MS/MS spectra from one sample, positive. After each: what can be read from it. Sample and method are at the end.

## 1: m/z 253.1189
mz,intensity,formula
68.0499,4,C4H6N+
70.0655,13,C4H8N+
91.0543,2,
95.0857,2,
116.0707,28,C5H10NO2+
120.0809,100,C8H10N+
121.0842,4,
147.0917,28,C9H11N2+
148.0758,80,C9H10NO+
149.0797,3,
158.0814,3,
162.0913,2,
165.1024,41,C9H13N2O+ (C3H4O3 lost)
177.0547,4,C10H9O3+ (C2H8N2O lost)
183.1130,31,C9H15N2O2+ (C3H2O2 lost)
189.1033,3,
193.0982,5,C10H13N2O2+ (C2H4O2 lost)
193.1340,13,
207.1131,27,C11H15N2O2+ (CH2O2 lost)
211.1079,10,C10H15N2O3+ (C2H2O lost)
225.1237,24,C11H17N2O3+ (CO lost)
235.1085,10,C12H15N2O3+ (H2O lost)
253.1186,10,C12H17N2O4+ (precursor)
Result: C12H17N2O4+; most likely C12H16N2O4 as [M+H]+. No structure assigned. Likely class: Carboxylic acids and derivatives. Confidence 0.72. Eluted at 128 s.
Possible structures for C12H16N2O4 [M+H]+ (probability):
CC(=O)NC(CCCn1cccc1C=O)C(=O)O (in silico): 0.17
not listed: 0.83

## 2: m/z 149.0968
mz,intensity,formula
55.0184,13,C3H3O+ (C7H10 lost)
56.9652,3,
67.0547,4,C5H7+ (C5H6O lost)
79.0545,35,C6H7+ (C4H6O lost)
81.0701,3,C6H9+ (C4H4O lost)
84.0446,4,
91.0543,12,C7H7+ (C3H6O lost)
93.0700,58,C7H9+ (C3H4O lost)
94.0652,3,
95.0493,5,C6H7O+ (C4H6 lost)
103.0542,5,C8H7+ (C2H6O lost)
105.0337,4,C7H5O+ (C3H8 lost)
105.0700,19,C8H9+ (C2H4O lost)
106.0654,6,
107.0493,12,C7H7O+ (C3H6 lost)
107.0856,39,C8H11+ (C2H2O lost)
108.0446,4,
120.0807,3,
121.0283,5,
121.0650,9,C8H9O+ (C2H4 lost)
121.1012,23,C9H13+ (CO lost)
122.0601,12,
131.0490,10,
131.0856,15,C10H11+ (H2O lost)
132.0445,8,
133.0285,3,
139.0865,2,
149.0964,100,C10H13O+ (precursor)
Result: Composition C10H13O+; not identified further. Confidence 1.00. Eluted at 122 s.

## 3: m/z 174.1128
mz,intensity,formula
69.0703,3,
71.0859,100,C5H11+
72.0892,2,
76.0396,16,C2H6NO2+ (C6H10O lost)
81.0701,3,
86.0966,82,C5H12N+ (C3H4O3 lost)
90.0551,2,
97.0650,2,
98.0683,3,
99.0806,4,
109.0650,2,
127.0756,2,
128.1071,28,C7H14NO+ (CH2O2 lost)
132.1020,18,C6H14NO2+ (C2H2O lost)
146.0602,8,
174.1111,4,C8H16NO3+ (precursor)
Result: C8H16NO3+; most likely C8H15NO3 as [M+H]+. No structure assigned. Likely class: Carboxylic acids and derivatives. Confidence 0.96. Eluted at 119 s.
Possible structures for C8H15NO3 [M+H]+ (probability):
N-acetyl-d-norleucine, CCCCC(NC(C)=O)C(=O)O: 0.07
N-acetyl-l-leucine, CC(=O)NC(CC(C)C)C(=O)O: 0.04
not listed: 0.89

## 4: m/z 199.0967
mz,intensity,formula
55.0184,8,C3H3O+
71.0495,10,C4H7O+
79.0545,17,C6H7+
85.0286,69,C4H5O2+
91.0543,26,C7H7+
93.0700,51,C7H9+
95.0493,10,C6H7O+
97.0649,12,C6H9O+
105.0700,44,C8H9+ (C2H6O4 lost)
107.0492,21,C7H7O+ (C3H8O3 lost)
107.0856,21,C8H11+ (C2H4O4 lost)
117.0700,30,C9H9+ (CH6O4 lost)
121.0649,18,C8H9O+ (C2H6O3 lost)
125.0057,12,
135.0805,100,C9H11O+ (CH2O2 + H2O lost)
137.0599,9,C8H9O2+ (C2H6O2 lost)
138.0914,18,
139.0755,21,C8H11O2+ (C2H4O2 lost)
140.0469,9,
145.0649,14,C10H9O+ (3 H2O lost)
152.1070,14,
153.0912,22,C9H13O2+ (CH2O2 lost)
155.0704,59,C8H11O3+ (C2H4O lost)
163.0755,69,C10H11O2+ (2 H2O lost)
166.0865,11,
180.1011,11,
181.0860,21,C10H13O3+ (H2O lost)
199.0968,22,C10H15O4+ (precursor)
Result: Composition C10H15O4+; not identified further. Confidence 1.00. Eluted at 126 s.

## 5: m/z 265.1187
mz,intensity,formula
83.0606,4,C4H7N2+
84.0446,20,C4H6NO+
91.0543,16,C7H7+ benzyl/tropylium
95.0856,2,
101.0710,3,C4H9N2O+
102.0550,3,C4H8NO2+
129.0660,12,C5H9N2O2+
130.0500,100,C5H8NO3+ (*C(CCC(N)=O)C(=O)O)
131.0538,2,
136.0759,16,C8H10NO+ (*NC(=O)Cc1ccccc1)
137.0962,4,
147.0766,11,C5H11N2O3+ (*NC(CCC(N)=O)C(=O)O)
165.0912,2,
247.1065,2,C13H15N2O3+ (H2O lost)
265.1178,2,C13H17N2O4+ (precursor)
Result: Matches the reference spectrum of Phenylacetylglutamine. Formula C13H16N2O4, ion [M+H]+, structure c1ccccc1CC(=O)NC(CCC(N)=O)C(=O)O. (Organic acids and derivatives > Carboxylic acids and derivatives). Eluted at 131 s.

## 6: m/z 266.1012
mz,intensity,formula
83.0606,2,
84.0446,25,C4H6NO+
91.0544,26,C7H7+ benzyl/tropylium
101.0712,2,
102.0551,11,C4H8NO2+
120.0811,3,
129.0659,7,
130.0501,100,C5H8NO3+
131.0536,6,
136.0759,8,
147.0766,7,
148.0606,16,C5H10NO4+ (*NC(CCC(=O)O)C(=O)O)
162.0916,3,
201.1019,5,
220.0973,2,C12H14NO3+ (CH2O2 lost)
Result: N-Phenylacetylglutamic acid, C13H15NO5, [M+H]+, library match (level 2). SMILES OC(=O)CCC(NC(=O)Cc1ccccc1)C(=O)O. Class: Organic acids and derivatives / Carboxylic acids and derivatives. Eluted at 130 s.

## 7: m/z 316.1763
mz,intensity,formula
72.0811,10,C4H10N+
82.0654,19,C5H8N+
85.0286,57,C4H5O2+
91.0543,10,C7H7+
93.0700,16,C7H9+
94.0652,10,C6H8N+
95.0857,14,C7H11+
102.0551,9,C4H8NO2+
108.0809,11,C7H10N+
109.1013,11,C8H13+
116.0707,10,C5H10NO2+
119.0857,14,C9H11+
130.0500,9,C5H8NO3+
131.0856,11,C10H11+
133.1012,10,C10H13+
135.0806,10,C9H11O+
141.0912,10,C8H13O2+
154.0863,15,C8H12NO2+
166.0864,10,C9H12NO2+
209.0446,10,
222.1492,27,C13H20NO2+ (C2H6O4 lost)
234.1491,30,C14H20NO2+ (CH6O4 lost)
252.1605,12,C14H22NO3+ (CH2O2 + H2O lost)
268.1543,52,C14H22NO4+ (CH4O2 lost)
280.1542,100,C15H22NO4+ (2 H2O lost)
281.1567,9,
298.1644,35,C15H24NO5+ (H2O lost)
316.1752,11,C15H26NO6+ (precursor)
Result: Level 3: CAR 8:2;O2 | C15H25NO6 | [M+H]+. Eluted at 120 s.

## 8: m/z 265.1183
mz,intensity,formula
70.0655,6,
71.0688,3,
83.0606,4,C4H7N2+
84.0446,21,C4H6NO+
85.0286,3,
91.0544,17,C7H7+ benzyl/tropylium
101.0711,3,C4H9N2O+
102.0551,3,C4H8NO2+
116.0707,4,
117.0742,3,
120.0810,4,
121.0843,3,
129.0659,12,C5H9N2O2+
130.0500,100,C5H8NO3+ (*C(CCC(N)=O)C(=O)O)
131.0535,2,
136.0758,15,C8H10NO+ (*NC(=O)Cc1ccccc1)
147.0765,11,C5H11N2O3+ (*NC(CCC(N)=O)C(=O)O)
148.0606,3,
149.1076,5,
265.1179,2,C13H17N2O4+ (precursor)
Result: Phenylacetylglutamine, C13H16N2O4, [M+H]+, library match (level 2). SMILES NC(=O)CCC(NC(=O)Cc1ccccc1)C(=O)O. (Organic acids and derivatives / Carboxylic acids and derivatives). Eluted at 117 s.

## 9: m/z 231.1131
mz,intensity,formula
70.0655,3,
74.0240,6,C2H4NO2+
86.0966,3,
102.0551,3,C4H8NO2+
105.0700,12,
106.0733,2,
107.0492,2,
109.1013,2,
123.0805,2,
130.0652,16,C9H8N+ indolylmethyl (quinolinium)
132.0765,3,
143.0731,2,
144.0810,7,C10H10N+ (C3H5NO2 lost)
146.0602,12,C9H8NO+ (C4H7NO lost)
151.0757,2,
154.0653,6,C11H8N+ (C2H7NO2 lost)
157.0889,3,
158.0967,100,C11H12N+ (C2H3NO2 lost)
159.1010,4,
168.0810,17,C12H10N+ (CH5NO2 lost)
185.1075,2,C12H13N2+ (CH2O2 lost)
188.0707,29,C11H10NO2+ (C2H5N lost)
196.0760,2,C13H10NO+ (H2O + NH3 lost)
212.1276,2,
214.0865,29,C13H12NO2+ (NH3 lost)
215.0900,2,
231.1129,23,C13H15N2O2+ (precursor)
Result: Putatively Tetrahydroharman-3-carboxylic acid (C13H14N2O2, [M+H]+): CC1NC(C(=O)O)Cc2c1[nH]c1ccccc21. (Harmala alkaloids). Eluted at 119 s.

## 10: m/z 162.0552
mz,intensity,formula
91.0543,5,C7H7+ (C2HNO2 lost)
105.0336,6,
116.0496,6,C8H6N+ (CH2O2 lost)
118.0652,100,C8H8N+ (CO2 lost)
119.0686,5,
130.0464,3,
134.0601,4,C8H8NO+ (CO lost)
144.0445,15,C9H6NO+ (H2O lost)
162.0551,58,C9H8NO2+ (precursor)
Result: [M+H]+, C9H7NO2, O=C(O)c1c[nH]c2ccccc12, Indole-3-carboxylic acid [level 2]. Belongs to Indoles and derivatives. Eluted at 127 s.

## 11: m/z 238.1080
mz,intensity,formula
56.0500,18,C3H6N+
74.0604,55,C3H8NO+
85.0286,5,
88.0217,6,
91.0544,72,C7H7+
102.0551,71,C4H8NO2+
120.0657,100,C4H10NO3+
134.0272,10,
134.0965,4,
135.0807,3,
136.0759,13,
148.1121,3,
150.0916,5,
162.0750,4,
168.0657,3,
174.0916,5,C11H12NO+ (CH2O2 + H2O lost)
175.1240,7,
178.0867,9,
191.1187,15,
192.1026,12,C11H14NO2+ (CH2O2 lost)
192.1216,3,
202.0871,4,C12H12NO2+ (2 H2O lost)
203.1193,4,
219.1141,9,
220.0974,17,C12H14NO3+ (H2O lost)
220.1328,9,
221.1293,9,
238.1090,13,C12H16NO4+ (precursor)
Result: [M+H]+ of C12H15NO4; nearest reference CC(O)C(NC(=O)Cc1ccccc1)C(=O)O, or a close isomer. Eluted at 124 s.

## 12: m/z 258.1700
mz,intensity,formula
60.0813,5,C3H10N+
69.0703,2,
85.0286,100,C4H5O2+
97.0649,18,C6H9O+
115.0754,8,C6H11O2+
144.1020,2,
199.0965,29,C10H15O4+ (C3H9N lost)
258.1700,26,C13H24NO4+ (precursor)
Result: CAR 6:1, C13H23NO4, [M+H]+; acylcarnitine by its class-specific fragments. Eluted at 127 s.

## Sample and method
Species: Homo sapiens
Acquired on: Q Exactive
This injection: material: urine; extract: methanol; method: C18 positive ESI, Q Exactive; clinical group: healthy
Project: Amerindians UrbanizationGradient
Tags: feces, urine, skin, urban
